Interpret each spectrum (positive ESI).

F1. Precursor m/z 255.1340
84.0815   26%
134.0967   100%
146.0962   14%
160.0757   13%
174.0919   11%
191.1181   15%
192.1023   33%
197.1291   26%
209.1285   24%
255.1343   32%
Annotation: The ion is C12H19N2O4+. Estimated probability 0.99. RT = 0.7 min.
Fragment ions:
84.0815: C5H10N+
134.0967: C9H12N+
146.0962: C10H12N+
160.0757: C10H10NO+ (loss of C2H9NO3)
174.0919: C11H12NO+ (loss of CH7NO3)
191.1181: C11H15N2O+ (loss of CH2O2 + H2O)
192.1023: C11H14NO2+ (loss of CH5NO2)
197.1291: C10H17N2O2+ (loss of C2H2O2)
209.1285: C11H17N2O2+ (loss of CH2O2)
255.1343: C12H19N2O4+ precursor

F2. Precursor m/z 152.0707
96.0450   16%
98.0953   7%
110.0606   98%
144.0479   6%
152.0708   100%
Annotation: Ion C8H10NO2+, likely [M+H]+ of C8H9NO2; structure open. Estimated probability 0.98. RT = 1.4 min.
Fragment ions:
96.0450: C5H6NO+ (loss of C3H4O)
110.0606: C6H8NO+ (loss of C2H2O)
152.0708: C8H10NO2+ precursor
Candidates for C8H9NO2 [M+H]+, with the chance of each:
Acetaminophen, CC(=O)Nc1ccc(O)cc1 0.11
none of these 0.89

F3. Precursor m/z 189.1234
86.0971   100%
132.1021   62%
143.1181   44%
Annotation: Ion C8H17N2O3+, likely [M+H]+ of C8H16N2O3; structure open. Class: Carboxylic acids and derivatives. Estimated probability 0.98. RT = 0.6 min.
Fragment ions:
86.0971: C5H12N+
132.1021: C6H14NO2+ (loss of C2H3NO)
143.1181: C7H15N2O+ (loss of CH2O2)
Candidates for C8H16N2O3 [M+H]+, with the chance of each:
Gly-Ile, CCC(C)C(NC(=O)CN)C(=O)O 0.16
Gly-Leu, CC(C)CC(NC(=O)CN)C(=O)O 0.12
none of these 0.72

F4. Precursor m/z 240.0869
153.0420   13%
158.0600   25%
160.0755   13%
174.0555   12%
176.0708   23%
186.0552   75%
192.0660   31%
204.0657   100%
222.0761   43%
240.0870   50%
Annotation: Level 3: related to the [M+H]+ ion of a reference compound, O=C(O)c1cccc(O)c1NCC(O)CO, with +C (+12.0000 Da). That gives C11H13NO5 ([M+H]+). The link is tentative. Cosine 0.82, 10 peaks. RT = 0.6 min.
Fragment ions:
158.0600: C10H8NO+ (loss of CH6O4)
160.0755: C10H10NO+ (loss of CH4O4)
174.0555: C10H8NO2+ (loss of CH6O3)
176.0708: C10H10NO2+ (loss of CH2O2 + H2O)
186.0552: C11H8NO2+ (loss of 3 H2O)
192.0660: C10H10NO3+ (loss of CH4O2)
204.0657: C11H10NO3+ (loss of 2 H2O)
222.0761: C11H12NO4+ (loss of H2O)
240.0870: C11H14NO5+ precursor

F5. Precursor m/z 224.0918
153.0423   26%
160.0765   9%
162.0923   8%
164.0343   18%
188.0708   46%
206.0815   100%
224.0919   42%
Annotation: Ion C11H14NO4+, likely [M+H]+ of C11H13NO4; structure open. Class: Benzene and substituted derivatives. Estimated probability 0.96. RT = 1.9 min.
Fragment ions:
153.0423: C7H7NO3+•
160.0765: C10H10NO+ (loss of CH2O2 + H2O)
162.0923: C10H12NO+ (loss of CH2O3)
164.0343: C8H6NO3+ (loss of C3H8O)
188.0708: C11H10NO2+ (loss of 2 H2O)
206.0815: C11H12NO3+ (loss of H2O)
224.0919: C11H14NO4+ precursor

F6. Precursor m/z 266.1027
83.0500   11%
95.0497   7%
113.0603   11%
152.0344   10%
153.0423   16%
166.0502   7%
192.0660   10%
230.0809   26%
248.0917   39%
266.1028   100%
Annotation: The ion is C13H16NO5+. Estimated probability 0.99. RT = 0.6 min.
Fragment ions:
83.0500: C5H7O+
95.0497: C6H7O+
113.0603: C6H9O2+
152.0344: C7H6NO3+
153.0423: C7H7NO3+•
166.0502: C8H8NO3+
192.0660: C10H10NO3+ (loss of C3H6O2)
230.0809: C13H12NO3+ (loss of 2 H2O)
248.0917: C13H14NO4+ (loss of H2O)
266.1028: C13H16NO5+ precursor

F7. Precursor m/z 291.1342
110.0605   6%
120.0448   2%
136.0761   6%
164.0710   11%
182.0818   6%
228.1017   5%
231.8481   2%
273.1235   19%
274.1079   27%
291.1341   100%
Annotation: The ion is C15H19N2O4+. Estimated probability 0.99. RT = 1.1 min.
Fragment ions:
110.0605: C6H8NO+
120.0448: C7H6NO+
136.0761: C8H10NO+
164.0710: C9H10NO2+
182.0818: C9H12NO3+
228.1017: C14H14NO2+ (loss of CH5NO2)
273.1235: C15H17N2O3+ (loss of H2O)
274.1079: C15H16NO4+ (loss of NH3)
291.1341: C15H19N2O4+ precursor

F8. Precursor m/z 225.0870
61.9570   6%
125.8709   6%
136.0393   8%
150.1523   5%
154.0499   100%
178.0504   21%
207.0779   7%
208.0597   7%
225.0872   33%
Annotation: Ion C10H13N2O4+, likely [M+H]+ of C10H12N2O4; structure open. Class: Benzene and substituted derivatives. Estimated probability 0.96. RT = 0.4 min.
Fragment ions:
136.0393: C7H6NO2+ (loss of C3H7NO2)
154.0499: C7H8NO3+ (loss of C3H5NO)
178.0504: C9H8NO3+ (loss of CH5NO)
207.0779: C10H11N2O3+ (loss of H2O)
225.0872: C10H13N2O4+ precursor
Candidates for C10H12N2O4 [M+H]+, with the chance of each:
3-(3-aminopropanoylamino)-4-hydroxybenzoic acid, NCCC(=O)Nc1cc(C(=O)O)ccc1O 0.18
5-(3-aminopropanoylamino)-2-hydroxybenzoic acid, NCCC(=O)Nc1ccc(O)c(C(=O)O)c1 0.11
NCCC(=O)c1cc(O)c(O)cc1NC=O (in silico) 0.03
none of these 0.68

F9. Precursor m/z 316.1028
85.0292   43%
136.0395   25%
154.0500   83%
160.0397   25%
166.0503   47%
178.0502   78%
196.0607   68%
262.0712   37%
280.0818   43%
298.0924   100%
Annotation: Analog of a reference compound (O=C(O)c1ccc(O)c(NCC(O)C(O)C(O)CO)c1); mass difference +27.9949, +CO. That gives C13H17NO8 ([M+H]+). The scaffold is a hypothesis. RT = 0.4 min.
Fragment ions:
136.0395: C7H6NO2+
154.0500: C7H8NO3+
166.0503: C8H8NO3+
178.0502: C9H8NO3+
196.0607: C9H10NO4+
262.0712: C13H12NO5+ (loss of 3 H2O)
280.0818: C13H14NO6+ (loss of 2 H2O)
298.0924: C13H16NO7+ (loss of H2O)

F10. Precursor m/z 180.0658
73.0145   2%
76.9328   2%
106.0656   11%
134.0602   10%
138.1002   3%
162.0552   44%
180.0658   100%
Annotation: The ion is C9H10NO3+. May be an in-source fragment. Estimated probability 1.00. RT = 0.6 min.
Fragment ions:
106.0656: C7H8N+ (loss of C2H2O3)
134.0602: C8H8NO+ (loss of CH2O2)
162.0552: C9H8NO2+ (loss of H2O)
180.0658: C9H10NO3+ precursor

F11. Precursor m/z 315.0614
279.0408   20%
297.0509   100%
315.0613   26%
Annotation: Ion C15H11N2O6+, likely [M+H]+ of C15H10N2O6; structure open. Estimated probability 0.96. RT = 1.2 min.
Fragment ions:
297.0509: C15H9N2O5+ (loss of H2O)
315.0613: C15H11N2O6+ precursor

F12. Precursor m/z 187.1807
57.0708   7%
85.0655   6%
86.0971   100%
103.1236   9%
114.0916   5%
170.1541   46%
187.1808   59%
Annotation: Ion C10H23N2O+, likely [M+H]+ of C10H22N2O; structure open. Estimated probability 0.99. RT = 0.9 min.
Fragment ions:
57.0708: C4H9+
85.0655: C5H9O+
86.0971: C5H12N+
103.1236: C5H15N2+ (loss of C5H8O)
114.0916: C6H12NO+ (loss of C4H11N)
170.1541: C10H20NO+ (loss of NH3)
187.1808: C10H23N2O+ precursor
Candidates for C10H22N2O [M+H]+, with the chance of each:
C5:0 Cadaverine, CCCCC(=O)NCCCCCN (in silico) 0.06
N-(5-aminopentyl)-3-methylbutanamide, CC(C)CC(=O)NCCCCCN (in silico) 0.05
none of these 0.89

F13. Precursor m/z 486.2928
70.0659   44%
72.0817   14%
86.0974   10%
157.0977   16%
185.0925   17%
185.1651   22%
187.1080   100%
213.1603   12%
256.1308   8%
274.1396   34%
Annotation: Ion C22H40N5O7+, likely [M+H]+ of C22H39N5O7; structure open. Class: Polypeptides. Estimated probability 1.00. RT = 1.8 min.
Fragment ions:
70.0659: C4H8N+
72.0817: C4H10N+
86.0974: C5H12N+
157.0977: C7H13N2O2+
185.0925: C8H13N2O3+
185.1651: C10H21N2O+
187.1080: C8H15N2O3+
213.1603: C11H21N2O2+
256.1308: C11H18N3O4+
274.1396: C11H20N3O5+
Candidates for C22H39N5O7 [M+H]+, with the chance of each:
CC(C)CC(NC(=O)C(N)C(C)C)C(=O)NC(CO)C(=O)N1CCCC1C(=O)NC(C)C(=O)O 0.11
CCC(C)C(NC(=O)C(N)C(C)C)C(=O)NC(CO)C(=O)N1CCCC1C(=O)NC(C)C(=O)O (in silico) 0.03
none of these 0.86

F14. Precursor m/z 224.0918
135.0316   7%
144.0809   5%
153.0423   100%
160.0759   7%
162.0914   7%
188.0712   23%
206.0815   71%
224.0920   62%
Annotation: Ion C11H14NO4+, likely [M+H]+ of C11H13NO4; structure open. Class: Benzene and substituted derivatives. Estimated probability 0.98. RT = 1.1 min.
Fragment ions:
144.0809: C10H10N+ (loss of CH4O4)
153.0423: C7H7NO3+•
160.0759: C10H10NO+ (loss of CH2O2 + H2O)
162.0914: C10H12NO+ (loss of CH2O3)
188.0712: C11H10NO2+ (loss of 2 H2O)
206.0815: C11H12NO3+ (loss of H2O)
224.0920: C11H14NO4+ precursor

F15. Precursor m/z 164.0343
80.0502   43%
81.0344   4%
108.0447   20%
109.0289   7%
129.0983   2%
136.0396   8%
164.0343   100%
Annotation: The ion is C8H6NO3+. Estimated probability 1.00. RT = 1.1 min.
Fragment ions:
80.0502: C5H6N+ (loss of C3O3)
81.0344: C5H5O+ (loss of C3HNO2)
108.0447: C6H6NO+ (loss of C2O2)
109.0289: C6H5O2+ (loss of C2HNO)
136.0396: C7H6NO2+ (loss of CO)
164.0343: C8H6NO3+ precursor

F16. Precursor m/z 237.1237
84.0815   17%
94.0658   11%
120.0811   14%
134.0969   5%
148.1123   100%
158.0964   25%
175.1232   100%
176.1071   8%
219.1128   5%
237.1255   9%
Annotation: The ion is C12H17N2O3+. Estimated probability 1.00. RT = 0.6 min.
Fragment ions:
84.0815: C5H10N+
94.0658: C6H8N+
120.0811: C8H10N+
134.0969: C9H12N+
148.1123: C10H14N+ (loss of C2H3NO3)
158.0964: C11H12N+ (loss of CH5NO3)
175.1232: C11H15N2+ (loss of CH2O3)
176.1071: C11H14NO+ (loss of CH3NO2)
219.1128: C12H15N2O2+ (loss of H2O)
237.1255: C12H17N2O3+ precursor
Candidates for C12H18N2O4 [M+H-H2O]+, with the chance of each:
pyrraline, NC(CCCCn1c(C=O)ccc1CO)C(=O)O 0.25
none of these 0.75

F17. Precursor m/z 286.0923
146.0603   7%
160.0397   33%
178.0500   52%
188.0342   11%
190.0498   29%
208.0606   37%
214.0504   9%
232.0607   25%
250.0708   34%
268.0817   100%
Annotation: Ion C12H16NO7+, likely [M+H]+ of C12H15NO7; structure open. Estimated probability 0.98. RT = 0.4 min.
Fragment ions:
146.0603: C9H8NO+
160.0397: C9H6NO2+
178.0500: C9H8NO3+
188.0342: C10H6NO3+ (loss of C2H10O4)
190.0498: C10H8NO3+ (loss of C2H8O4)
208.0606: C10H10NO4+ (loss of C2H6O3)
214.0504: C12H8NO3+ (loss of H8O4)
232.0607: C12H10NO4+ (loss of 3 H2O)
250.0708: C12H12NO5+ (loss of 2 H2O)
268.0817: C12H14NO6+ (loss of H2O)

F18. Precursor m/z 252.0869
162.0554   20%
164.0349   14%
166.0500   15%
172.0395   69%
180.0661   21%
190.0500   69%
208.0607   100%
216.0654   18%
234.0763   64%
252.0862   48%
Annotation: The ion is C12H14NO5+. Estimated probability 0.98. RT = 0.4 min.
Fragment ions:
162.0554: C9H8NO2+ (loss of C3H6O3)
164.0349: C8H6NO3+ (loss of C4H8O2)
166.0500: C8H8NO3+ (loss of C4H6O2)
172.0395: C10H6NO2+ (loss of C2H8O3)
180.0661: C9H10NO3+ (loss of C3H4O2)
190.0500: C10H8NO3+ (loss of C2H6O2)
208.0607: C10H10NO4+ (loss of C2H4O)
216.0654: C12H10NO3+ (loss of 2 H2O)
234.0763: C12H12NO4+ (loss of H2O)
252.0862: C12H14NO5+ precursor

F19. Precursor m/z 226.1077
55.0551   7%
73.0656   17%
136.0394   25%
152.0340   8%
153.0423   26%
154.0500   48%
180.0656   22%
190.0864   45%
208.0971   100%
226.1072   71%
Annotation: Ion C11H16NO4+, likely [M+H]+ of C11H15NO4; structure open. Class: Benzene and substituted derivatives. Estimated probability 0.99. RT = 0.7 min.
Fragment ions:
55.0551: C4H7+
73.0656: C4H9O+
136.0394: C7H6NO2+ (loss of C4H10O2)
152.0340: C7H6NO3+ (loss of C4H10O)
153.0423: C7H7NO3+•
154.0500: C7H8NO3+ (loss of C4H8O)
180.0656: C9H10NO3+ (loss of C2H6O)
190.0864: C11H12NO2+ (loss of 2 H2O)
208.0971: C11H14NO3+ (loss of H2O)
226.1072: C11H16NO4+ precursor
Candidates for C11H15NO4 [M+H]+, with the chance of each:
CC(O)C(C)Nc1cc(C(=O)O)ccc1O (in silico) 0.13
none of these 0.87

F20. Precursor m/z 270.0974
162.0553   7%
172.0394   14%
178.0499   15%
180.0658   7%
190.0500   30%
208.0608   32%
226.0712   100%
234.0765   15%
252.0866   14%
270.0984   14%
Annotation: Ion C12H16NO6+, likely [M+H]+ of C12H15NO6; structure open. Estimated probability 0.94. RT = 0.4 min.
Fragment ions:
162.0553: C9H8NO2+
172.0394: C10H6NO2+ (loss of C2H10O4)
178.0499: C9H8NO3+ (loss of C3H8O3)
180.0658: C9H10NO3+ (loss of C3H6O3)
190.0500: C10H8NO3+ (loss of C2H8O3)
208.0608: C10H10NO4+ (loss of C2H6O2)
226.0712: C10H12NO5+ (loss of C2H4O)
234.0765: C12H12NO4+ (loss of 2 H2O)
252.0866: C12H14NO5+ (loss of H2O)
270.0984: C12H16NO6+ precursor

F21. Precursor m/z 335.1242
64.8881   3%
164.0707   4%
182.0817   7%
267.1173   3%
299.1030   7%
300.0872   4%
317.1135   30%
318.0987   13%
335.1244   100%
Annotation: The ion is C16H19N2O6+. Estimated probability 0.97. RT = 1.8 min.
Fragment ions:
164.0707: C9H10NO2+
182.0817: C9H12NO3+
299.1030: C16H15N2O4+ (loss of 2 H2O)
300.0872: C16H14NO5+ (loss of H2O + NH3)
317.1135: C16H17N2O5+ (loss of H2O)
318.0987: C16H16NO6+ (loss of NH3)
335.1244: C16H19N2O6+ precursor

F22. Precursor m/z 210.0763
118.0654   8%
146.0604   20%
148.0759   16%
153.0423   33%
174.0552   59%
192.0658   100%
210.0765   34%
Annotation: Ion C10H12NO4+, likely [M+H]+ of C10H11NO4; structure open. Estimated probability 0.94. RT = 0.8 min.
Fragment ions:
118.0654: C8H8N+ (loss of C2H4O4)
146.0604: C9H8NO+ (loss of CH2O2 + H2O)
148.0759: C9H10NO+ (loss of CH2O3)
153.0423: C7H7NO3+•
174.0552: C10H8NO2+ (loss of 2 H2O)
192.0658: C10H10NO3+ (loss of H2O)
210.0765: C10H12NO4+ precursor
Candidates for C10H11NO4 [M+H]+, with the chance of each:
CC(=O)CNc1cc(C(=O)O)ccc1O 0.24
none of these 0.76

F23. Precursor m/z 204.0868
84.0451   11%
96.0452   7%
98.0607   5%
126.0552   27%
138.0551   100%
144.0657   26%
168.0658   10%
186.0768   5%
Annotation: The ion is C8H14NO5+. Class: Organooxygen compounds. Estimated probability 1.00. RT = 0.6 min.
Fragment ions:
84.0451: C4H6NO+
96.0452: C5H6NO+
98.0607: C5H8NO+
126.0552: C6H8NO2+ (loss of C2H6O3)
138.0551: C7H8NO2+ (loss of CH6O3)
144.0657: C6H10NO3+ (loss of C2H4O2)
168.0658: C8H10NO3+ (loss of 2 H2O)
186.0768: C8H12NO4+ (loss of H2O)

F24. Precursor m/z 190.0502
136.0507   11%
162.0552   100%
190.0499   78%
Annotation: Ion C10H8NO3+, likely [M+H]+ of C10H7NO3; structure open. Estimated probability 0.90. RT = 1.1 min.
Fragment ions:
162.0552: C9H8NO2+ (loss of CO)
190.0499: C10H8NO3+ precursor
Candidates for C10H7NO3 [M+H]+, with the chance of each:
Kynurenic acid, O=C(O)c1cc(=O)c2ccccc2[nH]1 0.41
(8-hydroxyquinolin-2-yl) formate, O=COc1ccc2cccc(O)c2n1 0.08
8-hydroxy-2-methylquinoline-5,6-dione, Cc1ccc2c(n1)C(O)=CC(=O)C2=O 0.04
none of these 0.47

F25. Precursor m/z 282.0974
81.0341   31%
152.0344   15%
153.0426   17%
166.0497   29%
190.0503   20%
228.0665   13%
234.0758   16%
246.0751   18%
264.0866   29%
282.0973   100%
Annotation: The ion is C13H16NO6+. Estimated probability 0.99. RT = 0.4 min.
Fragment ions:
81.0341: C5H5O+
152.0344: C7H6NO3+
153.0426: C7H7NO3+•
166.0497: C8H8NO3+
190.0503: C10H8NO3+ (loss of C3H8O3)
228.0665: C13H10NO3+ (loss of 3 H2O)
234.0758: C12H12NO4+ (loss of CH4O2)
264.0866: C13H14NO5+ (loss of H2O)
282.0973: C13H16NO6+ precursor

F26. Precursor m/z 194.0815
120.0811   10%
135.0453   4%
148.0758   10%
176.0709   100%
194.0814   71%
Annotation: The ion is C10H12NO3+. Estimated probability 1.00. RT = 0.4 min.
Fragment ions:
120.0811: C8H10N+ (loss of C2H2O3)
135.0453: C8H7O2+ (loss of C2H5NO)
148.0758: C9H10NO+ (loss of CH2O2)
176.0709: C10H10NO2+ (loss of H2O)
194.0814: C10H12NO3+ precursor

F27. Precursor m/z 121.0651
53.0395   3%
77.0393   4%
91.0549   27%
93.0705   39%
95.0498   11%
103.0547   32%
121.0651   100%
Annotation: The ion is C8H9O+. Estimated probability 1.00. RT = 0.3 min.
Fragment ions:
53.0395: C4H5+ (loss of C4H4O)
77.0393: C6H5+ (loss of C2H4O)
91.0549: C7H7+ (loss of CH2O)
93.0705: C7H9+ (loss of CO)
95.0498: C6H7O+ (loss of C2H2)
103.0547: C8H7+ (loss of H2O)
121.0651: C8H9O+ precursor

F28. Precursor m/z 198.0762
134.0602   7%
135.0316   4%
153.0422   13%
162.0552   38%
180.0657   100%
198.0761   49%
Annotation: Ion C9H12NO4+, likely [M+H]+ of C9H11NO4; structure open. Class: Benzene and substituted derivatives. Estimated probability 1.00. RT = 0.3 min.
Fragment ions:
134.0602: C8H8NO+ (loss of CH2O2 + H2O)
153.0422: C7H7NO3+•
162.0552: C9H8NO2+ (loss of 2 H2O)
180.0657: C9H10NO3+ (loss of H2O)
198.0761: C9H12NO4+ precursor
Candidates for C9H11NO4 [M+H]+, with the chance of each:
O=C(O)c1ccc(O)c(NCCO)c1 (in silico) 0.20
2-hydroxy-5-(2-hydroxyethylamino)benzoic acid, O=C(O)c1cc(NCCO)ccc1O 0.05
none of these 0.75

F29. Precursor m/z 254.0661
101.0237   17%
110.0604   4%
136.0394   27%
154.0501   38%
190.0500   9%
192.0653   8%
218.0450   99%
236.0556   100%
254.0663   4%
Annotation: Ion C11H12NO6+, likely [M+H]+ of C11H11NO6; structure open. Class: Benzene and substituted derivatives. Estimated probability 1.00. RT = 1.8 min.
Fragment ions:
101.0237: C4H5O3+
110.0604: C6H8NO+
136.0394: C7H6NO2+
154.0501: C7H8NO3+
190.0500: C10H8NO3+ (loss of CH2O2 + H2O)
192.0653: C10H10NO3+ (loss of CH2O3)
218.0450: C11H8NO4+ (loss of 2 H2O)
236.0556: C11H10NO5+ (loss of H2O)
254.0663: C11H12NO6+ precursor
Candidates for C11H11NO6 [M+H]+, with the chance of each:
5-(3-carboxypropanoylamino)-2-hydroxybenzoic acid, O=C(O)CCC(=O)Nc1ccc(O)c(C(=O)O)c1 0.49
4-(3-carboxypropanoylamino)-2-hydroxybenzoic acid, O=C(O)CCC(=O)Nc1ccc(C(=O)O)c(O)c1 0.12
none of these 0.39

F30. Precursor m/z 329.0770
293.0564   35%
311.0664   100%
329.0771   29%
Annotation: Ion C16H13N2O6+, likely [M+H]+ of C16H12N2O6; structure open. Estimated probability 0.98. RT = 0.9 min.
Fragment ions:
293.0564: C16H9N2O4+ (loss of 2 H2O)
311.0664: C16H11N2O5+ (loss of H2O)
329.0771: C16H13N2O6+ precursor
Candidates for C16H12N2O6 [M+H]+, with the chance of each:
Actinocin, Cc1c2oc3c(C)ccc(C(=O)O)c3nc-2c(C(=O)O)c(N)c1=O 0.25
O=C(O)c1cccc(N=CC=Nc2cccc(C(=O)O)c2O)c1O 0.08
O=C(O)c1cc(N=CC=Nc2ccc(O)c(C(=O)O)c2)ccc1O 0.06
O=C(O)c1ccc(N=CC=Nc2ccc(C(=O)O)c(O)c2)cc1O 0.04
none of these 0.57

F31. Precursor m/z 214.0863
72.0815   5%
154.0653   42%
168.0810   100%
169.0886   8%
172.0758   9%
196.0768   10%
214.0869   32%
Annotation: The ion is C13H12NO2+. Estimated probability 1.00. RT = 1.7 min.
Fragment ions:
154.0653: C11H8N+ (loss of C2H4O2)
168.0810: C12H10N+ (loss of CH2O2)
172.0758: C11H10NO+ (loss of C2H2O)
196.0768: C13H10NO+ (loss of H2O)
214.0869: C13H12NO2+ precursor

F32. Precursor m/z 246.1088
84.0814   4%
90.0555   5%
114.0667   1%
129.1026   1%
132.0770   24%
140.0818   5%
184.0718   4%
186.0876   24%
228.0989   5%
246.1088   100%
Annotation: The ion is C9H16N3O5+. Estimated probability 0.97. RT = 0.3 min.
Fragment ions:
84.0814: C5H10N+
90.0555: C3H8NO2+
114.0667: C4H8N3O+
129.1026: C6H13N2O+
132.0770: C4H10N3O2+
140.0818: C6H10N3O+
184.0718: C7H10N3O3+ (loss of C2H6O2)
186.0876: C7H12N3O3+ (loss of C2H4O2)
228.0989: C9H14N3O4+ (loss of H2O)
246.1088: C9H16N3O5+ precursor

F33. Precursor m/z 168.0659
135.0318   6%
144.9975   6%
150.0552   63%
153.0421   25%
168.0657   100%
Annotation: The ion is C8H10NO3+. May be an in-source fragment. Estimated probability 1.00. RT = 0.4 min.
Fragment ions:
150.0552: C8H8NO2+ (loss of H2O)
153.0421: C7H7NO3+•
168.0657: C8H10NO3+ precursor

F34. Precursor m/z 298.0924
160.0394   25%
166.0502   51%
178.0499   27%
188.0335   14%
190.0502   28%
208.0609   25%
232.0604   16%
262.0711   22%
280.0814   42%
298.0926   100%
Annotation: The ion is C13H16NO7+. Estimated probability 1.00. RT = 0.4 min.
Fragment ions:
160.0394: C9H6NO2+
166.0502: C8H8NO3+
178.0499: C9H8NO3+
190.0502: C10H8NO3+
208.0609: C10H10NO4+ (loss of C3H6O3)
232.0604: C12H10NO4+ (loss of CH6O3)
262.0711: C13H12NO5+ (loss of 2 H2O)
280.0814: C13H14NO6+ (loss of H2O)
298.0926: C13H16NO7+ precursor

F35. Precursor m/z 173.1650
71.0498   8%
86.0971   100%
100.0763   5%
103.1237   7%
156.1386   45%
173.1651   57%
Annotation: Ion C9H21N2O+, likely [M+H]+ of C9H20N2O; structure open. Class: Carboximidic acids and derivatives. Estimated probability 0.99. RT = 0.4 min.
Fragment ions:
71.0498: C4H7O+
86.0971: C5H12N+ (loss of C4H9NO)
100.0763: C5H10NO+ (loss of C4H11N)
103.1237: C5H15N2+ (loss of C4H6O)
156.1386: C9H18NO+ (loss of NH3)
173.1651: C9H21N2O+ precursor
Candidates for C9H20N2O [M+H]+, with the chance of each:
N-(5-aminopentyl)butanamide, CCCC(=O)NCCCCCN (in silico) 0.11
N-(5-aminopentyl)-2-methylpropanamide, CC(C)C(=O)NCCCCCN 0.05
none of these 0.84

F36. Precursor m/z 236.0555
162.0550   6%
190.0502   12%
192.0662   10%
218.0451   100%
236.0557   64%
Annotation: The ion is C11H10NO5+. Estimated probability 1.00. RT = 1.8 min.
Fragment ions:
162.0550: C9H8NO2+ (loss of C2H2O3)
190.0502: C10H8NO3+ (loss of CH2O2)
192.0662: C10H10NO3+ (loss of CO2)
218.0451: C11H8NO4+ (loss of H2O)
236.0557: C11H10NO5+ precursor

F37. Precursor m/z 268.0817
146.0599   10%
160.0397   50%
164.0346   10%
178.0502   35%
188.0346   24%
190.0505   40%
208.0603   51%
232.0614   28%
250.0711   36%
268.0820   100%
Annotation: The ion is C12H14NO6+. Estimated probability 1.00. RT = 0.4 min.
Fragment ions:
146.0599: C9H8NO+
160.0397: C9H6NO2+
164.0346: C8H6NO3+
178.0502: C9H8NO3+ (loss of C3H6O3)
188.0346: C10H6NO3+ (loss of C2H8O3)
190.0505: C10H8NO3+ (loss of C2H6O3)
208.0603: C10H10NO4+ (loss of C2H4O2)
232.0614: C12H10NO4+ (loss of 2 H2O)
250.0711: C12H12NO5+ (loss of H2O)
268.0820: C12H14NO6+ precursor
Candidates, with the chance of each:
O=C(O)c1ccc(O)c(NC2OCC(O)C(O)C2O)c1 as [M+H-H2O]+ (in silico) 0.06
O=C(O)c1cccc2c1NC1OCC(O)CC1(O)O2 as [M+H]+ 0.06
OCC1OC(C2=CC3=C(O)N=C(O)C3=C2)C(O)C1O as [M+H]+ 0.04
none of these 0.84

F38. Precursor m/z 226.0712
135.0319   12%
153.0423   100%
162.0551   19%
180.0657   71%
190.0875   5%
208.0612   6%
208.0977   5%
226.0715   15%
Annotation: The ion is C10H12NO5+. Class: Carboxylic acids and derivatives. Estimated probability 1.00. RT = 0.6 min.
Fragment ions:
135.0319: C7H5NO2+•
153.0423: C7H7NO3+•
162.0551: C9H8NO2+ (loss of CH2O2 + H2O)
180.0657: C9H10NO3+ (loss of CH2O2)
208.0612: C10H10NO4+ (loss of H2O)
226.0715: C10H12NO5+ precursor

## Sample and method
Organism or sample type: Homo sapiens
Instrument: Q Exactive
Preparation in this study: Fecal extracts analysed by C18 reversed-phase UHPLC, positive polarity LC-MS/MS on a Q Exactive.
This injection: material: feces; time: day 05; method: C18 RP-UHPLC, positive LC-MS/MS, Q Exactive
Study: SEED - Hyperbaric Follow-Up Nov 2020
